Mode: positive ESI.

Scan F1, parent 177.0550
174.977;0.208,
166.974;0.084,
156.960;0.131,
153.972;0.068,
150.027;0.096,
149.023;1.000 C8H5O3+,
140.954;0.103,
134.939;0.096,
130.957;0.066,
121.027;0.107 C7H5O2+
Annotation: C10H9O3+; most likely C10H8O3 as [M+H]+. No structure assigned. Estimated probability 0.90. tR 5.0 min.

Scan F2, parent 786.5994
786.594;0.506 C44H85NO8P+ precursor,
754.005;0.110,
752.987;0.134,
752.487;0.158,
605.544;0.096,
427.286;0.089,
226.957;0.095,
186.077;0.099,
185.079;0.083,
184.074;1.000 C5H15NO4P+
Annotation: PC 36:2, C44H84NO8P, [M+H]+; phosphatidylcholine by its class-specific fragments. Sum composition; the individual chains are not resolved. tR 10.3 min.

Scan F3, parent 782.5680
782.568;0.493 C42H82NNaO8P+ precursor,
628.880;0.084,
600.489;0.093,
599.506;0.201,
578.523;0.082,
577.522;0.149,
423.309;0.142,
185.079;0.138,
184.074;1.000,
146.981;0.161 C2H5NaO4P+
Annotation: Ion formula C42H82NNaO8P+; adduct and structure open. Class: Glycerophospholipids. Estimated probability 0.97. tR 10.7 min.

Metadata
Instrument: maXis
Preparation in this study: Tooth scrapings extracted with 2:1:1 methanol-acetonitrile-water, sonicated, dried, redissolved in 80% methanol; UPLC Kinetex C18, maXis Q-TOF, positive ESI, m/z 50-2000, data-dependent MS/MS.
Study design: Subgingival and supragingival biofilms from adults with chronic periodontitis were sampled before and after a sodium hypochlorite or water rinse. Metabolite profiles were measured by LC-MS/MS and related to pocket depth and treatment over three visits.
Clinical group: chronic periodontitis
Time: month 3 (visit 3)
Method: C18 reversed-phase UPLC, maXis Q-TOF, positive ESI
Data set: Periodontitis
